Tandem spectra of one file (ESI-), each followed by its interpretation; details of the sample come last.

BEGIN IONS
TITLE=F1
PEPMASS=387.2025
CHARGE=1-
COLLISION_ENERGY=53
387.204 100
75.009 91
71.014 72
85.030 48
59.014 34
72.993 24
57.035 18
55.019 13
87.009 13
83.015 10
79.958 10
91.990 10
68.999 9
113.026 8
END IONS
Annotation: Likely formula C19H32O8 ([M-H]-, ion C19H31O8-). (p = 0.89). RT = 2.4 min.
Peak formulas, by exact mass: 55.019 C3H3O-; 57.035 C3H5O-; 59.014 C2H3O2-; 68.999 C3HO2-; 71.014 C3H3O2-; 72.993 C2HO3-; 75.009 C2H3O3-; 83.015 C4H3O2-; 85.030 C4H5O2-; 87.009 C3H3O3-; 387.204 precursor

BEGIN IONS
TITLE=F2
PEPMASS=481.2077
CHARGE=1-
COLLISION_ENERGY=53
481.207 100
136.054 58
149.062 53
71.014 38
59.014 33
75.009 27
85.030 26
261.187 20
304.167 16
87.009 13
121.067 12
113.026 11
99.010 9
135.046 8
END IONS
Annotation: Likely formula C24H34O10 ([M-H]-, ion C24H33O10-). (p = 0.96). RT = 2.8 min.
Peak formulas, by exact mass: 59.014 C2H3O2-; 71.014 C3H3O2-; 75.009 C2H3O3-; 85.030 C4H5O2-; 87.009 C3H3O3-; 135.046 C8H7O2-; 136.054 C8H8O2-•; 149.062 C9H9O2-; 261.187 C17H25O2-; 481.207 precursor

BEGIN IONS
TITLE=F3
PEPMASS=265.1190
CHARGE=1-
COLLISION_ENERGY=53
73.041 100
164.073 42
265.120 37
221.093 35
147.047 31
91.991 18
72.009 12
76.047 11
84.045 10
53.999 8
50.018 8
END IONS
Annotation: [M-H]- of C13H18N2O4: H-Thr-Phe-OH, CC(O)C(N)C(=O)NC(Cc1ccccc1)C(=O)O, or an isomer much like it. Class: Carboxylic acids and derivatives. (p = 0.91). RT = 9.1 min.
Peak formulas, by exact mass: 53.999 C2NO-; 72.009 C2H2NO2-; 73.041 C2H5N2O-; 84.045 C4H6NO-; 164.073 C9H10NO2-; 221.093 C11H13N2O3-; 265.120 precursor
Ranked candidates for C13H18N2O4 [M-H]-: H-Thr-Phe-OH, CC(O)C(N)C(=O)NC(Cc1ccccc1)C(=O)O: 91%; other: 9%

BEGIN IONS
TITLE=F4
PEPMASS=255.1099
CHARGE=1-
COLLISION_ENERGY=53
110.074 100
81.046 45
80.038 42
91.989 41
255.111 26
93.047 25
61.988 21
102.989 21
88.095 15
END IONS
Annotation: The ion is C10H15N4O4-. Class: Carboxylic acids and derivatives. (p = 1.00). RT = 17.2 min.
Peak formulas, by exact mass: 80.038 C4H4N2-•; 81.046 C4H5N2-; 93.047 C5H5N2-; 255.111 precursor

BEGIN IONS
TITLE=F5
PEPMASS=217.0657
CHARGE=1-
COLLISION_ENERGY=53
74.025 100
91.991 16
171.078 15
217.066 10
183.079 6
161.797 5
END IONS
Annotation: Likely formula C8H14N2O3S ([M-H]-, ion C8H13N2O3S-). Class: Carboxylic acids and derivatives. (p = 0.98). RT = 1.6 min.
Peak formulas, by exact mass: 74.025 C2H4NO2-; 171.078 C7H11N2O3-; 217.066 precursor
Ranked candidates for C8H14N2O3S [M-H]-: CC1(C)SCNC1C(=O)NCC(=O)O (in silico): 15%; other: 85%

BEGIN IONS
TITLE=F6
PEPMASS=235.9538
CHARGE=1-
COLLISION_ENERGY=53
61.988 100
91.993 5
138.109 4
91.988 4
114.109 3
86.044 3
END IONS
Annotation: Unassigned. RT = 12.6 min

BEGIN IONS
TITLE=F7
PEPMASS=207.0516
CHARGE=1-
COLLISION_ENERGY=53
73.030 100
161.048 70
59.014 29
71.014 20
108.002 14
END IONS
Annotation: The ion is C7H11O7-. (p = 1.00). RT = 11.2 min.
Peak formulas, by exact mass: 59.014 C2H3O2-; 71.014 C3H3O2-; 73.030 C3H5O2-

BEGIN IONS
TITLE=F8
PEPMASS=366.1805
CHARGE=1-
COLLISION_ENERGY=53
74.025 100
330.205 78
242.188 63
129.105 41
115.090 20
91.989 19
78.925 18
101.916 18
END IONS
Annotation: Likely formula C15H29N3O5 ([M+Cl]-, ion C15H29ClN3O5-). (p = 0.96). RT = 8.8 min.
Peak formulas, by exact mass: 74.025 C2H4NO2-; 242.188 C12H24N3O2-; 330.205 C15H28N3O5-
Ranked candidates for C15H29N3O5 [M+Cl]-: Val-Leu-Thr, CC(C)CC(NC(=O)C(N)C(C)C)C(=O)NC(C(=O)O)C(C)O: 11%; Val-Ile-Thr, CCC(C)C(NC(=O)C(N)C(C)C)C(=O)NC(C(=O)O)C(C)O: 9%; other: 80%

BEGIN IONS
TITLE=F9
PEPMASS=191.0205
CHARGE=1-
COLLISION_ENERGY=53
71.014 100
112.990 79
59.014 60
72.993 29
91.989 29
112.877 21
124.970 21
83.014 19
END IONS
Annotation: The ion is C6H7O7-. (p = 1.00). RT = 7.7 min.
Peak formulas, by exact mass: 59.014 C2H3O2-; 71.014 C3H3O2-; 72.993 C2HO3-; 83.014 C4H3O2-

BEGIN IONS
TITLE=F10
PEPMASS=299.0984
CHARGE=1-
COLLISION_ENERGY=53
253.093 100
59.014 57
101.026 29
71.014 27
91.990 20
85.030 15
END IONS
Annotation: The ion is C10H19O10-. (p = 1.00). RT = 8.6 min.
Peak formulas, by exact mass: 59.014 C2H3O2-; 71.014 C3H3O2-; 85.030 C4H5O2-; 253.093 C9H17O8-

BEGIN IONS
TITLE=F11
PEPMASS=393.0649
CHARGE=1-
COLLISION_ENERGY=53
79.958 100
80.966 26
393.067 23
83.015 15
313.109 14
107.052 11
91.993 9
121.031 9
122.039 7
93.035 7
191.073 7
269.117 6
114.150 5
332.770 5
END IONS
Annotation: Likely formula C18H18O8S ([M-H]-, ion C18H17O8S-). Class: Furanoid lignans. (p = 0.98). RT = 1.6 min.
Peak formulas, by exact mass: 80.966 HO3S-; 83.015 C4H3O2-; 93.035 C6H5O-; 313.109 C18H17O5-; 393.067 precursor

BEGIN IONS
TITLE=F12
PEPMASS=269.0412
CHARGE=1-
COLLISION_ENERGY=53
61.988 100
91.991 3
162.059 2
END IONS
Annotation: Tentative composition C10H9N2O7-. (p = 0.59). RT = 3.0 min

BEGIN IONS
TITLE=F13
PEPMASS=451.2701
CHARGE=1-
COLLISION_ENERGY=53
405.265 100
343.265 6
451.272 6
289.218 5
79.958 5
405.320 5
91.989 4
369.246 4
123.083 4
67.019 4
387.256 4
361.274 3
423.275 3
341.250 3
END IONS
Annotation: C24H38O5, [M+HCOO]-: 3-Dehydrocholic acid or an isomer (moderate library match). CC(CCC(=O)O)C1CCC2C3C(O)CC4CC(=O)CCC4(C)C3CC(O)C12C Ambiguous: 7-Ketodeoxycholic acid (CC(CCC(=O)O)C1CCC2C3C(=O)CC4CC(O)CCC4(C)C3CC(O)C12C) fits too. (Steroids and steroid derivatives). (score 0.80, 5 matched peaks). RT = 1.0 min.
Peak formulas, by exact mass: 289.218 C19H29O2-; 341.250 C23H33O2-; 343.265 C23H35O2-; 405.265 C24H37O5-; 451.272 precursor

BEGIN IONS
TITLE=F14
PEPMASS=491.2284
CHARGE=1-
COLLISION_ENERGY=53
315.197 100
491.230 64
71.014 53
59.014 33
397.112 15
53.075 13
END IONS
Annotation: The ion is C26H35O9-. (p = 0.92). RT = 2.3 min.
Peak formulas, by exact mass: 59.014 C2H3O2-; 71.014 C3H3O2-; 315.197 C20H27O3-; 491.230 precursor

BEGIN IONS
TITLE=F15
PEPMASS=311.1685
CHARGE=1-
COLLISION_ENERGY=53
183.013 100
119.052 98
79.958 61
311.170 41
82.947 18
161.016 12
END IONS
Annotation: Likely formula C17H28O3S ([M-H]-, ion C17H27O3S-). Class: Benzene and substituted derivatives. (p = 0.98). RT = 31.0 min.
Peak formulas, by exact mass: 183.013 C8H7O3S-; 311.170 precursor
Ranked candidates for C17H28O3S [M-H]-: C11-LAS, CCCCCCC(CCCC)c1ccc(S(=O)(=O)O)cc1: 11%; 4-undecan-3-ylbenzenesulfonic acid, CCCCCCCCC(CC)c1ccc(S(=O)(=O)O)cc1: 7%; 4-undecan-6-ylbenzenesulfonic acid, CCCCCC(CCCCC)c1ccc(S(=O)(=O)O)cc1: 5%; 4-undecan-4-ylbenzenesulfonic acid, CCCCCCCC(CCC)c1ccc(S(=O)(=O)O)cc1 (in silico): 5%; other: 72%

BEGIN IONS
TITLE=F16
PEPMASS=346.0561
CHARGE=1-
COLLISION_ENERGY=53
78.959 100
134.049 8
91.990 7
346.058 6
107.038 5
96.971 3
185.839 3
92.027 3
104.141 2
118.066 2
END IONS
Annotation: [M-H]-, C10H14N5O7P, Nc1ncnc2c1ncn2C1OC(COP(=O)(O)O)C(O)C1O, adenosine 5'-monophosphate [level 2]. (Purine nucleotides). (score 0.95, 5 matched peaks). RT = 11.6 min.
Peak formulas, by exact mass: 78.959 O3P- metaphosphate; 346.058 precursor

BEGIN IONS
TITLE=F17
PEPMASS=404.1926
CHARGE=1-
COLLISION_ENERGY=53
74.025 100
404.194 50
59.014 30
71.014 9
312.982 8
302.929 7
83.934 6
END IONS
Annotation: Tentative composition C18H30NO9-. (p = 0.65). RT = 4.9 min.
Peak formulas, by exact mass: 59.014 C2H3O2-; 71.014 C3H3O2-; 74.025 C2H4NO2-; 404.194 precursor

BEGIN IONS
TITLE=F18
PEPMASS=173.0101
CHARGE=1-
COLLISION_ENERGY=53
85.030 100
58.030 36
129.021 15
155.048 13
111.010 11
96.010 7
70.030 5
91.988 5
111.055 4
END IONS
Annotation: Likely formula C6H6O6 ([M-H]-, ion C6H5O6-). (p = 0.90). RT = 5.2 min.
Peak formulas, by exact mass: 85.030 C4H5O2-
Ranked candidates for C6H6O6 [M-H]-: Aconitic acid, O=C(O)C=C(CC(=O)O)C(=O)O: 28%; other: 72%

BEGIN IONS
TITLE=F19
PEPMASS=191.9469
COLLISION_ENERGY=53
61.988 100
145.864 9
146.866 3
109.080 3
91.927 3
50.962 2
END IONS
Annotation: No annotation. RT = 20.8 min

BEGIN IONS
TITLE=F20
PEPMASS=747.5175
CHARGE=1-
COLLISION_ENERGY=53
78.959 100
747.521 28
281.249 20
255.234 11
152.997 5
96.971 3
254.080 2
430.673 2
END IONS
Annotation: [M-H]- of PG 16:0_18:1, C40H77O10P (rule-based lipid annotation). RT = 4.5 min.
Peak formulas, by exact mass: 78.959 O3P-; 152.997 C3H6O5P-; 255.234 C16H31O2-; 281.249 C18H33O2-; 747.521 precursor

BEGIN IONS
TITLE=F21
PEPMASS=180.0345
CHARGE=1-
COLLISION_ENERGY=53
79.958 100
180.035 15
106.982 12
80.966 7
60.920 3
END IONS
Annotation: Likely formula C5H11NO4S ([M-H]-, ion C5H10NO4S-). (p = 0.91). RT = 7.6 min.
Peak formulas, by exact mass: 80.966 HO3S-; 180.035 precursor
Ranked candidates for C5H11NO4S [M-H]-: Acamprosate, CC(=O)NCCCS(=O)(=O)O: 18%; 2-(propanoylamino)ethanesulfonic acid, CCC(=O)NCCS(=O)(=O)O: 10%; 2-(2-oxopropylamino)ethanesulfonic acid, CC(=O)CNCCS(=O)(=O)O: 5%; other: 67%

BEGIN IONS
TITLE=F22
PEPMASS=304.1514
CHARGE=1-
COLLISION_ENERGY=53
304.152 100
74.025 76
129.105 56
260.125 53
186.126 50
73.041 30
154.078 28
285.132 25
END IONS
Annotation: The ion is C12H22N3O6-. (p = 1.00). RT = 11.2 min.
Peak formulas, by exact mass: 73.041 C2H5N2O-; 74.025 C2H4NO2-; 260.125 C10H18N3O5-; 304.152 precursor

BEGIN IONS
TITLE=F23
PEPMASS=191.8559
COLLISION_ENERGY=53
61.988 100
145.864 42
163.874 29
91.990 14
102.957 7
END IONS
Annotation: Unassigned. RT = 24.3 min

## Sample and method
MS platform: Thermo Q Exactive Orbitrap
Study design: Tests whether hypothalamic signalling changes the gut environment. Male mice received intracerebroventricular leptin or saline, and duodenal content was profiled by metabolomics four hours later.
Run type: pooled QC
This injection: material: Duodenum; chromatography: HILIC; Merck SeQuant ZIC-HILIC (150 x 2.1 mm, 5 µm)
Title: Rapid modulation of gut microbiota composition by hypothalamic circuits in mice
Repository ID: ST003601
